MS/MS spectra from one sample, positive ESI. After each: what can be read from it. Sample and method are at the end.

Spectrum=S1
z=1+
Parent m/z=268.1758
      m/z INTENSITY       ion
  87.0443        14
  89.0599        73 C4H9O2+
 101.0599       533 C5H9O2+
 103.0754        10
 113.0598        49 C6H9O2+
 117.0548       999 C5H9O3+
 133.0860        83 C6H13O3+
 137.0600        14
 179.0920        14
 208.0968        17
 219.1231       101 C10H19O5+
 222.1120        12
 236.0912        17
 250.1084        16
 250.1453        16
 251.1129        24
 251.1495        23
Assignment: Ion C11H26NO6+, likely [M+NH4]+ of C11H22O6; structure open. Retention 245 s.

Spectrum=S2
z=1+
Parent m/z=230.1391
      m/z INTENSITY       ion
  95.0493        25
 101.0599        85 C5H9O2+
 109.0650        27
 113.0599        69 C6H9O2+
 115.0756       309 C6H11O2+
 118.0864        50 C5H12NO2+
 137.0599        32
 138.0914        25
 142.0864        35
 152.1068        28
 156.1022       999 C8H14NO2+
 170.0805        69 C8H12NO3+
 170.1174        38
 180.1020        50 C10H14NO2+
 184.1699        43
 188.1284       568 C9H18NO3+
 195.1017        40 C11H15O3+
 198.0920        39
 198.1128        60 C10H16NO3+
 212.1286        41 C11H18NO3+
 213.1123        27
 230.1392       184 C11H20NO4+ precursor
Assignment: Ion C11H20NO4+, likely [M+H]+ of C11H19NO4; structure open. Retention 246 s.

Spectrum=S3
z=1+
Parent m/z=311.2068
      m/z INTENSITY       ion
  79.0546        29
  81.0701       283   C6H9+
  83.0858        72  C6H11+
  87.0443       317 C4H7O2+
  89.0599       929 C4H9O2+
  99.0806       999 C6H11O+
 103.0755       271 C5H11O2+
 107.0704       204 C4H11O3+
 117.0547        22
 119.0705        19
 133.0861       179 C6H13O3+
 143.1069       135 C8H15O2+
 147.1018        91 C7H15O3+
 151.0968        45 C6H15O4+
 161.1176        21
 175.1333        25
 187.1331       305
 205.1436        54 C10H21O4+
 249.1704        32
 293.1496        19
 293.1965        35
 311.2042       216 C14H31O7+ precursor
Assignment: Ion C14H31O7+, likely [M+H]+ of C14H30O7; structure open. Retention 247 s.
Structure candidates for C14H30O7 [M+H]+, most likely first: CCC(CO)(CO)COCCOCCOCCOCCO: 0.49; something else: 0.51

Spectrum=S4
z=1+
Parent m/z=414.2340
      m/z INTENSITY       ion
  87.0443        64 C4H7O2+
  89.0598        32
  99.0444        23
 101.0600        29
 103.0391       323 C4H7O3+
 103.0755        72 C5H11O2+
 115.0754        22
 117.0548       999 C5H9O3+
 133.0863        34
 147.0655        46 C6H11O4+
 147.1018        26
 161.0812       156 C7H13O4+
 205.1068        24
 235.1176        32
 249.1337        63 C11H21O6+
 273.1241        24
 311.1711        56 C13H27O8+
 333.1353        24
 361.1294        22
 369.1760        59 C15H29O10+
 379.1420        26
 414.2361       301 C17H36NO10+ precursor
Assignment: Ion C17H36NO10+, likely [M+NH4]+ of C17H32O10; structure open. Class: Carboxylic acids and derivatives. Retention 249 s.
Structure candidates for C17H32O10 [M+NH4]+, most likely first: COC(=O)CCOCCOCCOCCOCCOCCOCC(=O)OC: 0.19; COC(=O)CCOCCOCCOCCOCCOCCOCCC(=O)O: 0.09; CCOC(=O)COCCOCCOCCOCCOCCOCC(=O)OC (in silico): 0.08; something else: 0.64

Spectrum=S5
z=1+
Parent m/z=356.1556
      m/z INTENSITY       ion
  87.0443       148 C4H7O2+
  89.0599       227 C4H9O2+
  91.0392        43 C3H7O3+
  99.0442       927 C5H7O2+
 101.0599       553 C5H9O2+
 103.0391       504 C4H7O3+
 103.0755       167 C5H11O2+
 113.0599       129 C6H9O2+
 115.0393        36
 115.0756        92 C6H11O2+
 117.0548       999 C5H9O3+
 129.0548       645 C6H9O3+
 131.0705        76 C6H11O3+
 133.0861       220 C6H13O3+
 135.0652        38
 145.0497        40
 147.0654        52 C6H11O4+
 147.1017       139 C7H15O3+
 205.0709        39
 219.0867       194 C9H15O6+
 307.1758        89
 311.2070        85
Assignment: Ion C13H26NO10+, likely [M+NH4]+ of C13H22O10; structure open. Retention 251 s.

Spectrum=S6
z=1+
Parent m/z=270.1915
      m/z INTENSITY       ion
  86.0602       104
  87.0443       136 C4H7O2+
 101.0600        11
 103.0755       999 C5H11O2+
 131.0704        20
 147.1018       451 C7H15O3+
 163.0968        26
 165.1124        18
 175.0968        24
 206.0818        11
 206.1390       128 C9H20NO4+
 207.1228        60 C9H19O5+
 210.1125        11
 221.1387        29
 225.1333        12
 238.1075        19
 252.1231        13
Assignment: Ion C11H28NO6+, likely [M+NH4]+ of C11H24O6; structure open. Class: Organooxygen compounds. Retention 251 s.
Structure candidates for C11H24O6 [M+NH4]+, most likely first: 1,1-dimethoxy-2-[2-[2-(2-methoxyethoxy)ethoxy]ethoxy]ethane, COCCOCCOCCOCC(OC)OC: 0.33; 2,5,8,11,14-Pentaoxahexadecan-16-ol, COCCOCCOCCOCCOCCO: 0.31; something else: 0.36

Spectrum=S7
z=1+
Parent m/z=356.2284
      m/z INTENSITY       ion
  87.0443        48 C4H7O2+
  89.0599        85 C4H9O2+
  91.0392        22
  99.0442       999 C5H7O2+
 101.0599       132 C5H9O2+
 103.0391       208 C4H7O3+
 103.0755        72 C5H11O2+
 113.0599        47 C6H9O2+
 115.0393        16
 115.0756        51 C6H11O2+
 117.0548       702 C5H9O3+
 129.0548       398 C6H9O3+
 131.0705        27
 133.0861        73 C6H13O3+
 145.0496        26
 147.0655        26
 147.1018        63 C7H15O3+
 161.0811        35
 219.0867       108
 237.0973        17
 307.1750        18
 311.2071        39
Assignment: Ion C15H34NO8+, likely [M+NH4]+ of C15H30O8; structure open. Retention 251 s.

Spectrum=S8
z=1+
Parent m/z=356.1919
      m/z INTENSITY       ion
  87.0443        23
  89.0599        68 C4H9O2+
  99.0442       999 C5H7O2+
 101.0599        37
 103.0392        58 C4H7O3+
 103.0755        24
 113.0599        12
 115.0756        41 C6H11O2+
 116.0790        11
 117.0548       598 C5H9O3+
 127.0753        10
 129.0548       131 C6H9O3+
 131.0705        12
 133.0861        55 C6H13O3+
 147.1017        13
 161.0814        37
 219.0863        33
 311.2073        13
 339.1702        15
 356.1887        63 C14H30NO9+ precursor
Assignment: Ion C14H30NO9+, likely [M+NH4]+ of C14H26O9; structure open. Retention 253 s.
Structure candidates for C14H26O9 [M+NH4]+, most likely first: O=C(O)CCOCCOCCOCCOCCOCCC(=O)O: 0.46; something else: 0.54

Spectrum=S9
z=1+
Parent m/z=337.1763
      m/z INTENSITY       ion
  95.0494        53  C6H7O+
 101.0599        46 C5H9O2+
 113.0597        49 C6H9O2+
 124.0758        66 C7H10NO+
 136.0759       571 C8H10NO+
 142.0866        78 C7H12NO2+
 143.0704        81 C7H11O3+
 152.0708       151 C8H10NO2+
 154.0865       794 C8H12NO2+
 162.0553       108 C9H8NO2+
 164.0708       999 C9H10NO2+
 184.0973       118 C9H14NO3+
 196.0971       385 C10H14NO3+
 273.1151        68
 277.1160        47
 287.1389       139 C16H19N2O3+
 301.1134        52
 305.1133       131
 305.1504       117 C16H21N2O4+
 319.1241        92
 319.1643        63
 337.1770       632 C17H25N2O5+ precursor
Assignment: Ion formula C17H25N2O5+; adduct and structure open. Retention 255 s.

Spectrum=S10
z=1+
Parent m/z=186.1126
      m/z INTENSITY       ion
  83.0493        11
  83.0857       103  C6H11+
  98.0966        16
 112.0758        28
 126.0914       999 C7H12NO+
 154.0863        20
 168.1017        25
 186.1126       369 C9H16NO3+ precursor
Assignment: Ion formula C9H16NO3+; adduct and structure open. Retention 257 s.

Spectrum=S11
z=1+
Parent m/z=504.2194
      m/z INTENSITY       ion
  84.0446        94 C4H6NO+
  87.0443        70 C4H7O2+
  89.0599       388 C4H9O2+
  96.0444        44 C5H6NO+
  98.0602        48 C5H8NO+
 103.0391       202 C4H7O3+
 116.0708       226 C5H10NO2+
 117.0548       999 C5H9O3+
 126.0551       122 C6H8NO2+
 133.0861       284 C6H13O3+
 138.0552       877 C7H8NO2+
 144.0658       345 C6H10NO3+
 158.0814        46 C7H12NO3+
 159.0655        31
 161.0811        96 C7H13O4+
 168.0658       261 C8H10NO3+
 176.0920       562 C7H14NO4+
 177.1125        67 C8H17O4+
 186.0764       210 C8H12NO4+
 258.0977        36
 301.1400       315 C13H21N2O6+
 329.1350       135 C14H21N2O7+
Assignment: Ion formula C21H34N3O11+; adduct and structure open. Retention 257 s.

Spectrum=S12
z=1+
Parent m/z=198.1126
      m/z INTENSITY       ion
  93.0700        50   C7H9+
  95.0857       118  C7H11+
  96.0809        19
 110.0602        32
 110.0966        61 C7H12N+
 120.0810       172 C8H10N+
 121.0650       127  C8H9O+
 123.0806        94 C8H11O+
 124.0759       754 C7H10NO+
 137.0597        18
 138.0548        45 C7H8NO2+
 138.0635        60
 138.0915       466 C8H12NO+
 139.0755        23
 148.0758       123 C9H10NO+
 149.0600        57 C9H9O2+
 152.1068        53 C9H14NO+
 166.0865       999 C9H12NO2+
 170.1176        21
 180.1018       199 C10H14NO2+
 181.0862        22
 198.1126       659 C10H16NO3+ precursor
Assignment: Ion formula C10H16NO3+; adduct and structure open. Retention 257 s.

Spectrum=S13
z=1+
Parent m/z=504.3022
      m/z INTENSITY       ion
  84.0446       111
  87.0443        42 C4H7O2+
  89.0599       215 C4H9O2+
  96.0445        49
  98.0602        54
 116.0708       264
 117.0548       530 C5H9O3+
 126.0551       150
 133.0861       144 C6H13O3+
 138.0552       999
 144.0658       423
 158.0815        60 C7H12NO3+
 159.0655        38
 161.0812        49 C7H13O4+
 168.0658       316 C8H10NO3+
 176.0920       673 C7H14NO4+
 177.1124        40
 186.0764       254 C8H12NO4+
 258.0975        43 C11H16NO6+
 301.1400       417
 319.1508        33
 329.1351       182
Assignment: Ion formula C21H46NO12+; adduct and structure open. Class: Carboxylic acids and derivatives. Retention 259 s.

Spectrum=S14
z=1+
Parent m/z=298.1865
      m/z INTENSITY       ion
  87.0443        13
  89.0599        20
 101.0599        18
 103.0756       440 C5H11O2+
 115.0756        22
 117.0549       999 C5H9O3+
 128.0710        13
 135.1001        13
 147.1018       208 C7H15O3+
 161.0812        62 C7H13O4+
 193.1059        16
 209.1387        10
 220.0970        12
 238.1071        20
 248.0919        11
 266.1008        18
 266.1460        12
 280.1192        13
 280.1549        10
 280.1895        12
 281.1579        40
Assignment: Ion C12H28NO7+, likely [M+NH4]+ of C12H24O7; structure open. Class: Carboxylic acids and derivatives. Retention 260 s.
Structure candidates for C12H24O7 [M+NH4]+, most likely first: COCCOCCOCCOCCOCC(=O)OC: 0.43; COCCOCCOCCOCCOC(=O)COC: 0.25; something else: 0.32

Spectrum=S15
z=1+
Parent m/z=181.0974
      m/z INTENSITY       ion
  79.0545        37   C6H7+
  81.0702        12
  91.0543        15
  93.0700        71   C7H9+
  95.0492        10
 105.0700        29   C8H9+
 107.0493        11
 107.0857       111  C8H11+
 119.0858        10
 121.0762       397 C7H9N2+
 121.1013       414
 122.0839       138 C7H10N2+•
 123.0805        16
 135.0807        49
 135.1169        43
 139.0757        16
 149.0712       479 C8H9N2O+
 149.0959        39
 153.0914        13
 163.0753        22
 163.1118        36
 181.0975       999 C9H13N2O2+ precursor
Assignment: Ion formula C9H13N2O2+; adduct and structure open. Retention 261 s.

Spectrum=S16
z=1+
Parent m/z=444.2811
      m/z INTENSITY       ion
  87.0443       212 C4H7O2+
  89.0599       423 C4H9O2+
 101.0598        25
 103.0391       999 C4H7O3+
 103.0755        60 C5H11O2+
 113.0598        73 C6H9O2+
 117.0548       769 C5H9O3+
 121.0863        28
 131.0705        93 C6H11O3+
 133.0862       409 C6H13O3+
 147.0653       102 C6H11O4+
 161.0812       119 C7H13O4+
 163.0969        30
 175.0977        36
 177.1125       171 C8H17O4+
 191.0918        32
 207.1225        50 C9H19O5+
 235.1180        58 C10H19O6+
 351.2023        86 C16H31O8+
 381.2075        29
 399.2227       145 C17H35O10+
 444.2873       117
Assignment: Ion C19H42NO10+, likely [M+NH4]+ of C19H38O10; structure open. Retention 261 s.

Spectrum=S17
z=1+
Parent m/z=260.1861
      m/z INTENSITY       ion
  85.0287        16
  99.0442       999 C5H7O2+
 100.0758        13
 115.0756        68 C6H11O2+
 119.0857        13
 158.1180        11
 165.0914        13
 179.1070        21
 182.1546        13
 200.1647       102 C11H22NO2+
 201.1124       111 C10H17O4+
 207.1021        14
 214.1803        25
 225.1127        20
 242.0818        13
 243.1235        11
 260.1866       355 C13H26NO4+ precursor
Assignment: Ion formula C13H26NO4+; adduct and structure open. Retention 263 s.

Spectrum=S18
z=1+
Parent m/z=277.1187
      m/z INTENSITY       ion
  91.0543        10
 130.0652       117  C9H8N+
 132.0445        22
 157.0763       999 C10H9N2+
 158.0602       134 C10H8NO+
 175.0868       332 C10H11N2O+
 199.0869        46 C12H11N2O+
 203.0818        22
 217.0976       416 C12H13N2O2+
 218.0817        26
 235.1081       127 C12H15N2O3+
 245.0925        99 C13H13N2O3+
 259.1085        93 C14H15N2O3+
 277.1184        53 C14H17N2O4+ precursor
Assignment: Ion C14H17N2O4+, likely [M+H]+ of C14H16N2O4; structure open. Retention 264 s.
Structure candidates for C14H16N2O4 [M+H]+, most likely first: COC(=O)C1CC2(O)c3ccccc3NC2N1C(C)=O: 0.07; COC(=O)C(Cc1c(O)[nH]c2ccccc12)NC(C)=O: 0.05; methyl 2-acetamido-3-(1-hydroxyindol-3-yl)propanoate, COC(=O)C(Cc1cn(O)c2ccccc12)NC(C)=O: 0.04; something else: 0.84

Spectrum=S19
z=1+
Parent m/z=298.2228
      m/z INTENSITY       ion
  87.0442        35
  89.0599        53 C4H9O2+
 103.0755       980 C5H11O2+
 115.0755        19
 117.0548       129 C5H9O3+
 117.0911        78 C6H13O2+
 128.0708        51
 132.0809        46
 133.0860        38
 147.1018       999 C7H15O3+
 161.1173        24
 165.1124       130 C7H17O4+
 178.0860        26
 205.1436        48 C10H21O4+
 220.0966        17
 223.1544        25
 234.1125        50
 238.1068        16
 266.1034        21
 270.1816        25
 280.1188        17
 281.1963       256 C13H29O6+
Assignment: Ion C13H32NO6+, likely [M+NH4]+ of C13H28O6; structure open. Class: Organooxygen compounds. Retention 267 s.

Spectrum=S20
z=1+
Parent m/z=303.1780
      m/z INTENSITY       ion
  81.0701        70   C6H9+
  93.0700        35   C7H9+
  95.0856        28  C7H11+
  99.0442        35 C5H7O2+
 107.0856        30
 109.0650        55  C7H9O+
 119.0858        35
 123.0805        27
 127.0755        39 C7H11O2+
 133.1015        29
 135.0806        52
 165.0886       999 C6H9N6+
 170.0967        93
 175.0758        25
 180.0814        40
 189.1273        25
 195.0992       615
 230.1182       123
 241.1418        27 C9H17N6O2+
 285.1186        51
 286.1074        72
 303.1780       899 C11H23N6O4+ precursor
Assignment: [M]+ of C11H23N6O4; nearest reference COCN(COC)c1nc(N)nc(N(COC)COC)[nH+]1, or a close isomer. Class: Organoheterocyclic compounds. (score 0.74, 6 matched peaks). Retention 268 s.

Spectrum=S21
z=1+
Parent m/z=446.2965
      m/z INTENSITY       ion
  86.0967        55
  87.0443       388 C4H7O2+
  89.0599       733 C4H9O2+
  97.0649        55  C6H9O+
  99.0442        87 C5H7O2+
 101.0601       106 C5H9O2+
 103.0756       889 C5H11O2+
 115.0757        69 C6H11O2+
 116.0708        73
 117.0548       999 C5H9O3+
 130.0865        53
 131.0703        50 C6H11O3+
 133.0862       555 C6H13O3+
 147.1018       332 C7H15O3+
 151.0755        50 C9H11O2+
 161.0815        97 C7H13O4+
 164.0708        51 C9H10NO2+
 177.0544        54 C10H9O3+
 177.1127       147 C8H17O4+
 333.0971        49
 411.1265        53
 429.2700       126 C19H41O10+
Assignment: Ion C19H44NO10+, likely [M+NH4]+ of C19H40O10; structure open. Class: Organooxygen compounds. Retention 268 s.
Structure candidates for C19H40O10 [M+NH4]+, most likely first: nonaethylene glycol monomethyl ether, COCCOCCOCCOCCOCCOCCOCCOCCOCCO: 0.30; something else: 0.70

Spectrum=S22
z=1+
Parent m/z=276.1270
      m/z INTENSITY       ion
  79.0545       193   C6H7+
  83.0857        19
  88.0758       340
  95.0493        60  C6H7O+
  97.0107        68  C5H5S+
  97.0648        24
 106.0864        48
 107.0492       819  C7H7O+
 111.0805        18
 125.0597        16
 135.0441       999 C8H7O2+
 139.0754        67 C8H11O2+
 153.0547        98 C8H9O3+
 157.0319       171 C7H9O2S+
 157.0860        16
 167.0164        24
 167.0704       209 C9H11O3+
 199.0439        25
 199.0966       540 C10H15O4+
 215.1281       137 C11H19O4+
 259.1000       481 C12H19O4S+
 276.1260       107 C12H22NO4S+ precursor
Assignment: Ion formula C12H22NO4S+; adduct and structure open. Retention 269 s.

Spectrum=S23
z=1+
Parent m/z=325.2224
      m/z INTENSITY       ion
  75.0444       837 C3H7O2+
  83.0857       249  C6H11+
  89.0599       218 C4H9O2+
  91.0390       107 C3H7O3+
  97.0649       207  C6H9O+
  99.0442       193 C5H7O2+
  99.0806       223 C6H11O+
 101.0599        99 C5H9O2+
 113.0598       233 C6H9O2+
 115.0756       547 C6H11O2+
 117.0912       267 C6H13O2+
 126.0915       896
 133.0861       999 C6H13O3+
 144.0657       199
 165.0546        98
 173.1176       268 C9H17O3+
 182.0815       109
 191.1281       214 C9H19O4+
 261.1115       126
 307.1197       107
 307.1650       102
 325.2180       283
Assignment: Ion C15H33O7+, likely [M+H]+ of C15H32O7; structure open. Retention 269 s.

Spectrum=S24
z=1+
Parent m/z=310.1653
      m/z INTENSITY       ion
  83.0494        53  C5H7O+
  91.0541        16
 100.0757        26
 101.0599        35
 103.0391        19
 115.0755       843 C6H11O2+
 117.0546        25
 121.0648        20
 131.0706        37
 132.1021       999 C6H14NO2+
 135.0806        69 C9H11O+
 137.0600        25
 173.0812        32
 179.0705       944 C10H11O3+
 250.1075        28
 264.1603        16
 278.0669        16
 278.1032        27
 278.1402        19
 292.1194        38
 292.1555        43 C16H22NO4+
 310.1657       297 C16H24NO5+ precursor
Assignment: Ion formula C16H24NO5+; adduct and structure open. Retention 270 s.

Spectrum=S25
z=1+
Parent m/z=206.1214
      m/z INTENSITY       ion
  83.0858        56  C6H11+
  87.0265       449  C4H7S+
  87.0806       111 C5H11O+
  97.0649       248  C6H9O+
 101.0421       160  C5H9S+
 111.0806        33
 115.0755        31
 129.0370       577 C6H9OS+
 129.0911       999 C7H13O2+
 146.0238        89
 146.0596        16
 147.0471        18
 160.0750        16
 164.0706        10
 165.0739        20
 178.0857        12
 188.0342        37
 188.0701        25
 188.1057        14
 188.1425        11
 189.0946       836 C9H17O2S+
 206.1175        79
Assignment: Ion formula C9H20NO2S+; adduct and structure open. Retention 271 s.

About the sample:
Source given for the study: environmental samples
Mass spectrometer: Q Exactive
Preparation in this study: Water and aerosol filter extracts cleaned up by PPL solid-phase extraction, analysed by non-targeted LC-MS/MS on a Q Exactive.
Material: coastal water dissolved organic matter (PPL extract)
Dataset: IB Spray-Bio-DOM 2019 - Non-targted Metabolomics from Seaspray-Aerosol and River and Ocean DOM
